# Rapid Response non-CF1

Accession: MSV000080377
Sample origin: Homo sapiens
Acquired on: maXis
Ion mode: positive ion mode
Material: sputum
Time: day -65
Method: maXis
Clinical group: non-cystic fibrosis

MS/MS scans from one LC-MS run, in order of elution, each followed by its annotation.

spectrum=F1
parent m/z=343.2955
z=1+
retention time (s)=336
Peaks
- 328.179 / 71
- 272.943 / 78
- 263.202 / 71
- 253.132 / 92
- 242.236 / 76
- 241.236 / 126
- 240.277 / 92
- 240.231 / 999 [C15H30NO+]
- 228.055 / 96
- 201.016 / 81
- 199.983 / 68
- 183.176 / 151
- 182.166 / 100
- 160.003 / 93
- 148.087 / 72
- 140.916 / 72
- 123.131 / 82
- 109.077 / 88
- 107.083 / 82
- 107.046 / 92 [C2H7N2O3+]
- 102.052 / 69
- 100.036 / 96
- 98.892 / 67
- 96.083 / 81
- 95.085 / 104 [C7H11+]
- 86.046 / 72
- 85.025 / 154
- 84.081 / 90 [C5H10N+]
Result: Composition C19H39N2O3+; not identified further. (p = 0.96)

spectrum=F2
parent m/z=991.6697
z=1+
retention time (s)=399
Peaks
- 991.667 / 319 [precursor]
- 737.418 / 40
- 680.396 / 41
- 583.334 / 40
- 519.328 / 43
- 518.319 / 120
- 510.353 / 41 [C25H53NO7P+]
- 498.339 / 107
- 497.343 / 305
- 496.340 / 999
- 491.746 / 37
- 478.339 / 39
- 469.253 / 40
- 459.246 / 45
- 328.163 / 40
- 307.374 / 43
- 284.190 / 38
- 250.167 / 38
- 215.098 / 43
- 214.108 / 43 [C10H16NO4+]
- 207.101 / 38
- 186.079 / 73
- 185.069 / 78 [C4H14N2O4P+]
- 184.073 / 579
- 129.100 / 43
- 104.103 / 78
- 98.983 / 40
- 50.073 / 41
Result: Composition C48H101N2O14P2+; not identified further. Class: Glycerophospholipids. (p = 0.98)

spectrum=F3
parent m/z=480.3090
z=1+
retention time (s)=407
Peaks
- 341.293 / 54
- 340.292 / 329
- 339.338 / 69
- 339.290 / 999 [C21H39O3+]
- 308.293 / 82 [C20H38NO+]
- 265.252 / 110 [C18H33O+]
- 215.122 / 54
- 209.186 / 57
- 207.196 / 57
- 202.105 / 55
- 191.179 / 60 [C14H23+]
- 183.189 / 54
- 177.032 / 57
- 143.107 / 54 [C8H15O2+]
- 142.023 / 58
- 135.117 / 74 [C10H15+]
- 133.101 / 58 [C10H13+]
- 124.997 / 66
- 121.099 / 102
- 111.121 / 62
- 111.079 / 108 [C7H11O+]
- 106.914 / 63
- 104.115 / 65
- 98.105 / 61
- 93.064 / 57
- 91.051 / 61
- 83.081 / 79
- 81.947 / 61
Result: Composition C23H47NO7P+; not identified further. Class: Glycerophospholipids. (p = 0.99)

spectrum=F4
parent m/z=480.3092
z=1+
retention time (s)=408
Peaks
- 377.127 / 71
- 340.291 / 119
- 339.288 / 999 [C21H39O3+]
- 313.271 / 152
- 308.297 / 92
- 301.144 / 70
- 269.943 / 72
- 262.165 / 70
- 247.240 / 121
- 191.174 / 83
- 187.114 / 68
- 180.146 / 76
- 155.009 / 70 [C3H8O5P+]
- 149.135 / 83
- 145.050 / 81 [C6H9O4+]
- 139.116 / 86
- 136.113 / 66
- 135.114 / 111
- 125.000 / 85 [C2H6O4P+]
- 124.119 / 85
- 121.102 / 66 [C9H13+]
- 113.092 / 91
- 112.081 / 85
- 109.104 / 68
- 97.096 / 78
- 95.082 / 75
- 93.067 / 86
- 53.960 / 82
Result: Composition C23H47NO7P+; not identified further. (p = 0.99)

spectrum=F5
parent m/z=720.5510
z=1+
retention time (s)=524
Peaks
- 720.553 / 44 [precursor]
- 718.530 / 32
- 718.445 / 36
- 664.459 / 70
- 578.524 / 33
- 577.514 / 116
- 576.505 / 37
- 542.525 / 28
- 496.338 / 30
- 362.269 / 29
- 361.273 / 138 [C23H37O3+]
- 227.176 / 29
- 222.117 / 26
- 195.133 / 27
- 193.122 / 30
- 186.074 / 31
- 185.077 / 57
- 184.073 / 999
- 175.143 / 30
- 166.013 / 29
- 155.012 / 31
- 124.998 / 34
- 119.084 / 32
- 109.098 / 28
- 107.085 / 32
- 98.987 / 27
- 97.096 / 28
- 86.096 / 33
Result: [M+H]+ of PC 31:0, C39H78NO8P. (p = 0.90)

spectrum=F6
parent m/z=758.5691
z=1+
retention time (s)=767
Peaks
- 758.576 / 130 [precursor]
- 756.552 / 89
- 707.440 / 34
- 703.575 / 39
- 699.505 / 40
- 695.473 / 47
- 552.508 / 37
- 551.494 / 38
- 549.554 / 33
- 511.368 / 33
- 359.022 / 44
- 326.221 / 38
- 288.949 / 40
- 267.159 / 51 [C15H23O4+]
- 252.965 / 47
- 245.145 / 39
- 218.918 / 39
- 210.027 / 40
- 194.066 / 39
- 185.076 / 78
- 184.073 / 999
- 161.168 / 37
- 157.128 / 35
- 146.983 / 105
- 117.101 / 37
- 104.105 / 37
- 101.069 / 45
- 98.993 / 42
Result: C42H81NO8P+; most likely C42H80NO8P as [M+H]+. No structure assigned. (p = 1.00)
